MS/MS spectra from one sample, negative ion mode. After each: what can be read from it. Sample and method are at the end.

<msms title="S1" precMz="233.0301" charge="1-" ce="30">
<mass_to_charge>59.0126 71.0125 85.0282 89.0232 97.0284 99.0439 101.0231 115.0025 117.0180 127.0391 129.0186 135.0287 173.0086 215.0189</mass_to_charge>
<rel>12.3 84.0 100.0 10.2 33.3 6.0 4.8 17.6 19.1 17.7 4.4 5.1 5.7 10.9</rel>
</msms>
Ion C8H9O8-, likely [M-H]- of C8H10O8; structure open. Confidence 0.98. Eluted at 390 s.
Assigned peaks: 215.0189 = C8H7O7- (loss of H2O); 173.0086 = C6H5O6- (loss of C2H4O2); 135.0287 = C4H7O5- (loss of C4H2O3); 129.0186 = C5H5O4-; 127.0391 = C6H7O3-; 117.0180 = C4H5O4-; 115.0025 = C4H3O4-; 101.0231 = C4H5O3-; 99.0439 = C5H7O2-; 97.0284 = C5H5O2-; 89.0232 = C3H5O3-; 85.0282 = C4H5O2-; 71.0125 = C3H3O2-; 59.0126 = C2H3O2-

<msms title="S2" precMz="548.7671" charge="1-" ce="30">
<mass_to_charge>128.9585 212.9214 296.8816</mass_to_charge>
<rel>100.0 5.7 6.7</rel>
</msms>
Not annotated. Eluted at 405 s.

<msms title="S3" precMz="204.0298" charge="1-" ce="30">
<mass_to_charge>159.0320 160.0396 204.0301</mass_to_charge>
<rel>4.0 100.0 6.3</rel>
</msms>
Ion C10H6NO4-, likely [M-H]- of C10H7NO4; structure open. Confidence 0.99. Eluted at 417 s.
Assigned peaks: 204.0301 = C10H6NO4- precursor; 160.0396 = C9H6NO2- (loss of CO2)

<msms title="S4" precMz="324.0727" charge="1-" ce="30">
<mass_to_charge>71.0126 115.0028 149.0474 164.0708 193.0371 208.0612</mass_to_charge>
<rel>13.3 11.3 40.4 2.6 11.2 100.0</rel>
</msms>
Ion C14H14NO8-, likely [M-H]- of C14H15NO8; structure open. Confidence 0.95. Eluted at 430 s.
Assigned peaks: 208.0612 = C10H10NO4-; 115.0028 = C4H3O4-; 71.0126 = C3H3O2-

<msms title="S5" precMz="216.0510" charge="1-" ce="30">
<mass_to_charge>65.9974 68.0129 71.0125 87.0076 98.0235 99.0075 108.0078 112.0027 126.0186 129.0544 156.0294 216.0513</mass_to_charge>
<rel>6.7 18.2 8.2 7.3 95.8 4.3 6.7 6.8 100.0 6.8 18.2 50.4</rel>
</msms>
The ion is C8H10NO6-. Confidence 0.99. Eluted at 430 s.
Assigned peaks: 216.0513 = C8H10NO6- precursor; 156.0294 = C6H6NO4- (loss of C2H4O2); 129.0544 = C6H9O3- (loss of C2HNO3); 126.0186 = C5H4NO3- (loss of C3H6O3); 112.0027 = C4H2NO3-; 99.0075 = C4H3O3-; 98.0235 = C4H4NO2-; 87.0076 = C3H3O3-; 71.0125 = C3H3O2-; 68.0129 = C3H2NO-; 65.9974 = C3NO-

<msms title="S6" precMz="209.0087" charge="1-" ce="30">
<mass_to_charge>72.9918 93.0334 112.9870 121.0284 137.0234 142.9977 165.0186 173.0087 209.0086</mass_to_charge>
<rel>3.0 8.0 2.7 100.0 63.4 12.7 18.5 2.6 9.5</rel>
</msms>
Ion C9H5O6-, likely [M-H]- of C9H6O6; structure open. Confidence 1.00. Eluted at 437 s.
Assigned peaks: 209.0086 = C9H5O6- precursor; 165.0186 = C8H5O4- (loss of CO2); 142.9977 = C5H3O5- (loss of C4H2O); 137.0234 = C7H5O3- (loss of C2O3); 121.0284 = C7H5O2- (loss of C2O4); 93.0334 = C6H5O-
Chance of each structure for C9H6O6 [M-H]-: Trimesic acid, O=C(O)c1cc(C(=O)O)cc(C(=O)O)c1: 0.17; 1,2,4-Benzenetricarboxylic acid, O=C(O)c1ccc(C(=O)O)c(C(=O)O)c1: 0.10; 5-[(E)-2-carboxyethenyl]-6-oxopyran-2-carboxylic acid, O=C(O)C=Cc1ccc(C(=O)O)oc1=O: 0.07; Hemimellitic acid, O=C(O)c1cccc(C(=O)O)c1C(=O)O: 0.05; not listed: 0.61

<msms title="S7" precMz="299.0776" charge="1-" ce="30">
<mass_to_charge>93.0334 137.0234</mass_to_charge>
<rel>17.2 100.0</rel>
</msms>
Ion C13H15O8-, likely [M-H]- of C13H16O8; structure open. Confidence 0.99. Eluted at 450 s.
Assigned peaks: 137.0234 = C7H5O3-; 93.0334 = C6H5O-
Chance of each structure for C13H16O8 [M-H]-: Benzoic acid + 1O, O-Hex, O=C(O)c1ccc(OC2OC(CO)C(O)C(O)C2O)cc1: 0.15; not listed: 0.85

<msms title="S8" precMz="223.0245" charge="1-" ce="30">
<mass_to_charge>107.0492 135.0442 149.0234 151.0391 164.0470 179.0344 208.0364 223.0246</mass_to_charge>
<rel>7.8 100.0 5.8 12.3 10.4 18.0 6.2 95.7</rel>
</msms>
Ion C10H7O6-, likely [M-H]- of C10H8O6; structure open. Confidence 0.99. Eluted at 452 s.
Assigned peaks: 223.0246 = C10H7O6- precursor; 179.0344 = C9H7O4- (loss of CO2); 151.0391 = C8H7O3- (loss of C2O3); 149.0234 = C8H5O3- (loss of C2H2O3); 135.0442 = C8H7O2- (loss of C2O4); 107.0492 = C7H7O-
Chance of each structure for C10H8O6 [M-H]-: O=C1OC(=O)C2CC3C(=O)OC(=O)C3CC12: 0.17; CC12C(=O)OC(=O)C1C1(C)C(=O)OC(=O)C21: 0.09; Herbaric acid, O=C(O)CC1OC(=O)c2c(O)cc(O)cc21: 0.05; CC12C(=O)OC(=O)C1CC1C(=O)OC(=O)C12: 0.03; not listed: 0.66

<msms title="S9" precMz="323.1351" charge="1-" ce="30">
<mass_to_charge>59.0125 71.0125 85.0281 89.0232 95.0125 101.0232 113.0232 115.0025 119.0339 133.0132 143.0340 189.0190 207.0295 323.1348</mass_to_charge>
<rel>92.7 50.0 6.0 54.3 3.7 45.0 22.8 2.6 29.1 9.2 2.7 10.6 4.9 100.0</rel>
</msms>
Ion C13H23O9-, likely [M-H]- of C13H24O9; structure open. Confidence 0.97. Eluted at 458 s.
Assigned peaks: 323.1348 = C13H23O9- precursor; 207.0295 = C10H7O5-; 133.0132 = C4H5O5-; 119.0339 = C4H7O4-; 113.0232 = C5H5O3-; 101.0232 = C4H5O3-; 89.0232 = C3H5O3-; 85.0281 = C4H5O2-; 71.0125 = C3H3O2-; 59.0125 = C2H3O2-

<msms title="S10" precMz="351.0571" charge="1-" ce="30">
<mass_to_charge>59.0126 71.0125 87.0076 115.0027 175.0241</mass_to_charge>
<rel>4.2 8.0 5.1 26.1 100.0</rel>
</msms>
The ion is C12H15O12-. Confidence 1.00. Eluted at 459 s.
Assigned peaks: 175.0241 = C6H7O6-; 115.0027 = C4H3O4-; 87.0076 = C3H3O3-; 71.0125 = C3H3O2-; 59.0126 = C2H3O2-

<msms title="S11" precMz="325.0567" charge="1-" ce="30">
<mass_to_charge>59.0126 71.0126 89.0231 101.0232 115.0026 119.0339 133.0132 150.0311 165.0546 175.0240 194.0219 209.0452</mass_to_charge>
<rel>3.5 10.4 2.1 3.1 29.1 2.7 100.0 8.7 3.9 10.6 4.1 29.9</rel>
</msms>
The ion is C14H13O9-. Confidence 1.00. Eluted at 460 s.
Assigned peaks: 209.0452 = C10H9O5-; 175.0240 = C6H7O6-; 133.0132 = C4H5O5-; 115.0026 = C4H3O4-; 71.0126 = C3H3O2-

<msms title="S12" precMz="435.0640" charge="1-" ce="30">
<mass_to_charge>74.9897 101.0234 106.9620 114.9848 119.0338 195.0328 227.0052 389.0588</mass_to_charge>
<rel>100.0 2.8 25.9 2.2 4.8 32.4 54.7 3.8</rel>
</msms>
The ion is C13H23O12S2-. Likely class: Organooxygen compounds. Confidence 0.95. Eluted at 483 s.
Assigned peaks: 195.0328 = C6H11O5S-; 119.0338 = C4H7O4-; 106.9620 = C2H3OS2-; 74.9897 = C2H3OS-

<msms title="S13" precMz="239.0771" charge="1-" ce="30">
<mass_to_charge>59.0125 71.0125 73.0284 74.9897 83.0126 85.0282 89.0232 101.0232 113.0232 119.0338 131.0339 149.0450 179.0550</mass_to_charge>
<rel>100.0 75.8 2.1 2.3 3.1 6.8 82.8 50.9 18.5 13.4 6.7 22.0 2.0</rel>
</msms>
The ion is C8H15O8-. Confidence 0.99. Eluted at 484 s.
Assigned peaks: 149.0450 = C5H9O5- (loss of C3H6O3); 131.0339 = C5H7O4-; 119.0338 = C4H7O4-; 113.0232 = C5H5O3-; 101.0232 = C4H5O3-; 89.0232 = C3H5O3-; 85.0282 = C4H5O2-; 71.0125 = C3H3O2-; 59.0125 = C2H3O2-

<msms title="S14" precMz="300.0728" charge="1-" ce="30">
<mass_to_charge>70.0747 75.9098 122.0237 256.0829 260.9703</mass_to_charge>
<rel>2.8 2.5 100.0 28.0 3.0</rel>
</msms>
The ion is C12H14NO8-. Confidence 0.97. Eluted at 494 s.
Assigned peaks: 122.0237 = C6H4NO2-
Chance of each structure for C11H13NO6 [M+HCOO]-: ribosylnicotinic acid, O=C([O-])c1ccc[n+](C2OC(CO)C(O)C2O)c1: 0.30; O=C([O-])c1ccc[n+](C2OCC(O)C(O)C2O)c1: 0.04; not listed: 0.66

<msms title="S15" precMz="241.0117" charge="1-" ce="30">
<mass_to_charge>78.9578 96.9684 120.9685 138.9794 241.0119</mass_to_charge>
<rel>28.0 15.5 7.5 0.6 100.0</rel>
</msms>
Ion C6H10O8P-, likely [M-H]- of C6H11O8P; structure open. Confidence 0.99. Eluted at 499 s.
Assigned peaks: 241.0119 = C6H10O8P- precursor; 120.9685 = C2H2O4P-; 96.9684 = H2O4P-; 78.9578 = O3P-
Chance of each structure for C6H11O8P [M-H]-: O=P1(O)OC2OC(C(O)CO)C(O)C2O1: 0.16; Inositol cyclic phosphate, O=P1(O)OC2C(O)C(O)C(O)C(O)C2O1: 0.10; O=P1(O)OC2OC(CO)C(O)C(O)C2O1: 0.06; not listed: 0.68

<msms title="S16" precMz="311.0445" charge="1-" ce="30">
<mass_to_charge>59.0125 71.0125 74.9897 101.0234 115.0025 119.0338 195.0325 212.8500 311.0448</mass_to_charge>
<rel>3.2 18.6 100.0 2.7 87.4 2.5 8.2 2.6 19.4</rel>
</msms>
Ion C10H15O9S-, likely [M-H]- of C10H16O9S; structure open. Confidence 0.97. Eluted at 502 s.
Assigned peaks: 311.0448 = C10H15O9S- precursor; 195.0325 = C6H11O5S-; 115.0025 = C4H3O4-; 74.9897 = C2H3OS-; 71.0125 = C3H3O2-
Chance of each structure for C10H16O9S [M-H]-: O=C(O)CC(SC1OC(CO)C(O)C(O)C1O)C(=O)O (in silico): 0.22; not listed: 0.78

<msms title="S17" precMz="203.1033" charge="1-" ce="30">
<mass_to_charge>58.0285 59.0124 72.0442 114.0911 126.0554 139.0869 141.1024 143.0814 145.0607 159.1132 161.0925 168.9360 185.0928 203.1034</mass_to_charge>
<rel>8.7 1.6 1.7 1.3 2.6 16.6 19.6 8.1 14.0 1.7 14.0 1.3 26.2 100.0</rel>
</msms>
The ion is C8H15N2O4-. Confidence 1.00. Eluted at 506 s.
Assigned peaks: 203.1034 = C8H15N2O4- precursor; 185.0928 = C8H13N2O3- (loss of H2O); 161.0925 = C6H13N2O3- (loss of C2H2O); 159.1132 = C7H15N2O2- (loss of CO2); 145.0607 = C5H9N2O3- (loss of C3H6O); 143.0814 = C6H11N2O2- (loss of C2H4O2); 141.1024 = C7H13N2O- (loss of CH2O3); 139.0869 = C7H11N2O- (loss of CH2O2 + H2O); 126.0554 = C6H8NO2- (loss of C2H7NO2); 114.0911 = C6H12NO- (loss of C2H3NO3); 72.0442 = C3H6NO-; 59.0124 = C2H3O2-; 58.0285 = C2H4NO-

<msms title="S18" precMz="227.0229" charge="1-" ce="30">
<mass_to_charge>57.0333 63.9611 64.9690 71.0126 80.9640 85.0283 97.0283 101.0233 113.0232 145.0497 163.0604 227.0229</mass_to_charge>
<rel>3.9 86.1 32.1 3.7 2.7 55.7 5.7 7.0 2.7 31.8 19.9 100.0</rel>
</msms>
Ion C6H11O7S-, likely [M-H]- of C6H12O7S; structure open. Confidence 0.98. Eluted at 509 s.
Assigned peaks: 227.0229 = C6H11O7S- precursor; 163.0604 = C6H11O5- (loss of O2S); 145.0497 = C6H9O4- (loss of H2O3S); 101.0233 = C4H5O3-; 97.0283 = C5H5O2-; 85.0283 = C4H5O2-; 71.0126 = C3H3O2-; 64.9690 = HO2S-; 57.0333 = C3H5O-
Chance of each structure for C6H12O7S [M-H]-: 3,4,5-trihydroxy-6-(hydroxymethyl)oxane-2-sulfinic acid, O=S(O)C1OC(CO)C(O)C(O)C1O: 0.35; O=S(O)OC(CO)C1OCC(O)C1O: 0.07; O=S(O)OC1C(CO)OCC(O)C1O (in silico): 0.03; not listed: 0.55

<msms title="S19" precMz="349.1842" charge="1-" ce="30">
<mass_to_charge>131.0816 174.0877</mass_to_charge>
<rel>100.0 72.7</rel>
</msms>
The ion is C12H25N6O6-. Confidence 0.98. Eluted at 522 s.
Assigned peaks: 174.0877 = C6H12N3O3-; 131.0816 = C5H11N2O2-

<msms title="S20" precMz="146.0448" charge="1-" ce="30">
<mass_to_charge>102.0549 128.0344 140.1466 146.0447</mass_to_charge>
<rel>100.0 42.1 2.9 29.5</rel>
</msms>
Ion C5H8NO4-, likely [M-H]- of C5H9NO4; structure open. Confidence 0.92. Eluted at 523 s.
Assigned peaks: 146.0447 = C5H8NO4- precursor; 128.0344 = C5H6NO3- (loss of H2O); 102.0549 = C4H8NO2- (loss of CO2)
Chance of each structure for C5H9NO4 [M-H]-: glutamic acid, NC(CCC(=O)O)C(=O)O: 0.44; threo-beta-Methylaspartic acid, CC(C(=O)O)C(N)C(=O)O: 0.10; not listed: 0.46

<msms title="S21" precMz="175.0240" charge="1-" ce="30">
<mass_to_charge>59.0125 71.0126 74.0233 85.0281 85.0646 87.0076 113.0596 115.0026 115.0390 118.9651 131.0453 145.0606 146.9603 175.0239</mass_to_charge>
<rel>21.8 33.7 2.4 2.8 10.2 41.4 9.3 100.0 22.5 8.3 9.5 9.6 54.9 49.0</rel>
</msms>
The ion is C6H7O6-. Confidence 1.00. Eluted at 535 s.
Assigned peaks: 175.0239 = C6H7O6- precursor; 115.0026 = C4H3O4- (loss of C2H4O2); 87.0076 = C3H3O3- (loss of C3H4O3); 71.0126 = C3H3O2-; 59.0125 = C2H3O2-

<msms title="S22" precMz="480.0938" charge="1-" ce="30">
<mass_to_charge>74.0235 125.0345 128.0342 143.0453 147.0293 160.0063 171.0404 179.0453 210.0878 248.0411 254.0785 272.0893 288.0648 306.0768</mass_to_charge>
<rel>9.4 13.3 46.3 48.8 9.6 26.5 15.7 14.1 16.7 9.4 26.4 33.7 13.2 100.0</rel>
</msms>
Ion C16H22N3O12S-, likely [M-H]- of C16H23N3O12S; structure open. Confidence 0.92. Eluted at 536 s.
Assigned peaks: 248.0411 = C5H14NO8S-; 179.0453 = C8H7N2O3-; 171.0404 = C6H7N2O4-; 160.0063 = C5H6NO3S-; 147.0293 = C5H7O5-; 143.0453 = C5H7N2O3-; 128.0342 = C5H6NO3-; 125.0345 = C5H5N2O2-; 74.0235 = C2H4NO2-
Chance of each structure for C16H23N3O12S [M-H]-: NC(CCC(=O)NC(CSC(C(=O)O)C(CC(=O)O)C(=O)O)C(=O)NCC(=O)O)C(=O)O (in silico): 0.15; NC(CCC(=O)O)C(=O)NC(CSC(C(=O)O)C(CC(=O)O)C(=O)O)C(=O)NCC(=O)O: 0.05; not listed: 0.80

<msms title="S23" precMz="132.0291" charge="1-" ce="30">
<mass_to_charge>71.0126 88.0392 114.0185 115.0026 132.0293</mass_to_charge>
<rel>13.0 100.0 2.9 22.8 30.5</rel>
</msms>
The ion is C4H6NO4-. Confidence 0.92. Eluted at 550 s.
Assigned peaks: 132.0293 = C4H6NO4- precursor; 115.0026 = C4H3O4- (loss of NH3); 88.0392 = C3H6NO2- (loss of CO2); 71.0126 = C3H3O2- (loss of CH3NO2)

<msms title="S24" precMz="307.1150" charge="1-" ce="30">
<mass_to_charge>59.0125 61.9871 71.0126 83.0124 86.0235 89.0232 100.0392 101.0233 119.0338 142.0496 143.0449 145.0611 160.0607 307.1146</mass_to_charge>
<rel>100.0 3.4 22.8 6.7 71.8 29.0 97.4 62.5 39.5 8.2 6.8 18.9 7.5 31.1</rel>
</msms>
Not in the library, but it fragments like N-acetylglucosamine (CC(O)=NC1C(O)OC(CO)C(O)C1O) offset by +87.0320 = +C3H5NO2. So [M-H]- of C11H20N2O8. The link is tentative. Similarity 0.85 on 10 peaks. Eluted at 550 s.
Assigned peaks: 307.1146 = C11H19N2O8- precursor; 145.0611 = C5H9N2O3-; 142.0496 = C6H8NO3-; 119.0338 = C4H7O4-; 101.0233 = C4H5O3-; 100.0392 = C4H6NO2-; 89.0232 = C3H5O3-; 83.0124 = C4H3O2-; 71.0126 = C3H3O2-; 59.0125 = C2H3O2-

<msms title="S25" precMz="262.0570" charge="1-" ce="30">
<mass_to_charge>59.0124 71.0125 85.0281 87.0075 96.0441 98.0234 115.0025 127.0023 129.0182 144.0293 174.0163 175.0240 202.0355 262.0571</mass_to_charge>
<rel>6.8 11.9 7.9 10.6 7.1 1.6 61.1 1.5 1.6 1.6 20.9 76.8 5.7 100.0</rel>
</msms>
No confident match or formula. Eluted at 551 s.

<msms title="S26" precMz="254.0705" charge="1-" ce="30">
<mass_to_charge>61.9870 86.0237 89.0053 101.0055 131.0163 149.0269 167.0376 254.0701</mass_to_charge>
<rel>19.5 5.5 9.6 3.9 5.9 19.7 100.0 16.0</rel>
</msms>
The ion is C8H16NO6S-. Confidence 0.95. Eluted at 553 s.
Assigned peaks: 254.0701 = C8H16NO6S- precursor; 167.0376 = C5H11O4S- (loss of C3H5NO2); 149.0269 = C5H9O3S-; 131.0163 = C5H7O2S-; 89.0053 = C3H5OS-; 86.0237 = C3H4NO2-

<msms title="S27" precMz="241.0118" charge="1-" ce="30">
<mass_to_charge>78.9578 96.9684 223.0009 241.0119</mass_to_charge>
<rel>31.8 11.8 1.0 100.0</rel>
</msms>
Ion C6H10O8P-, likely [M-H]- of C6H11O8P; structure open. Confidence 0.98. Eluted at 570 s.
Assigned peaks: 241.0119 = C6H10O8P- precursor; 96.9684 = H2O4P-; 78.9578 = O3P-
Chance of each structure for C6H11O8P [M-H]-: Inositol cyclic phosphate, O=P1(O)OC2C(O)C(O)C(O)C(O)C2O1: 0.41; O=C1COP(=O)(O)OCC(O)C(O)C1O: 0.04; O=P1(O)OC2OC(C(O)CO)C(O)C2O1: 0.03; not listed: 0.52

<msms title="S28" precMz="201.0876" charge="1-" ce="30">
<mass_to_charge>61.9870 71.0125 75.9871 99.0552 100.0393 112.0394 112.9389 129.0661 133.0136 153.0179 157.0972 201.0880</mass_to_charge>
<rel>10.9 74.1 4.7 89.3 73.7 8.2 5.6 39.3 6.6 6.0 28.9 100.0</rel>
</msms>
Tentative composition C8H13N2O4-. Confidence 0.78. Eluted at 574 s.
Assigned peaks: 201.0880 = C8H13N2O4- precursor; 157.0972 = C7H13N2O2- (loss of CO2); 129.0661 = C5H9N2O2- (loss of C3H4O2); 112.0394 = C5H6NO2- (loss of C3H7NO2); 100.0393 = C4H6NO2-; 99.0552 = C4H7N2O-; 71.0125 = C3H3O2-

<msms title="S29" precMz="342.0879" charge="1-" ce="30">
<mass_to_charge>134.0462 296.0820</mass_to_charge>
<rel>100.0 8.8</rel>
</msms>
The ion is C12H16N5O5S-. Confidence 0.93. Eluted at 578 s.
Assigned peaks: 296.0820 = C11H14N5O3S- (loss of CH2O2); 134.0462 = C5H4N5-

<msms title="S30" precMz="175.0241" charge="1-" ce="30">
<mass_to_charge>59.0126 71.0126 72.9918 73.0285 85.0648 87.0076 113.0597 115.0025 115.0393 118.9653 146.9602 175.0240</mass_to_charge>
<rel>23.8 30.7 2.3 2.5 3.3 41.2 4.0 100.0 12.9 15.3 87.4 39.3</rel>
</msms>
The ion is C6H7O6-. Confidence 1.00. Eluted at 579 s.
Assigned peaks: 175.0240 = C6H7O6- precursor; 115.0025 = C4H3O4- (loss of C2H4O2); 87.0076 = C3H3O3- (loss of C3H4O3); 71.0126 = C3H3O2-; 59.0126 = C2H3O2-

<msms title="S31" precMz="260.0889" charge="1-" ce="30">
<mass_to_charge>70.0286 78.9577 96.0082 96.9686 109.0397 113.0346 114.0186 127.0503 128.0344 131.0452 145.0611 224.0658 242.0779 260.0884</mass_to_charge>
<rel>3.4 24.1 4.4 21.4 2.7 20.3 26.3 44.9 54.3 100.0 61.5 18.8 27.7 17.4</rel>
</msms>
The ion is C9H14N3O6-. Confidence 1.00. Eluted at 581 s.
Assigned peaks: 260.0884 = C9H14N3O6- precursor; 242.0779 = C9H12N3O5- (loss of H2O); 224.0658 = C9H10N3O4- (loss of 2 H2O); 145.0611 = C5H9N2O3-; 131.0452 = C4H7N2O3-; 128.0344 = C5H6NO3-; 127.0503 = C5H7N2O2-; 114.0186 = C4H4NO3-; 113.0346 = C4H5N2O2-; 96.0082 = C4H2NO2-

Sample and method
Source: Arabidopsis thaliana
MS platform: Thermo Q Exactive HF hybrid Orbitrap
This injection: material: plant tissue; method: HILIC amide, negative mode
Dataset: Arabidopsis Nit1 knockout metabolomics
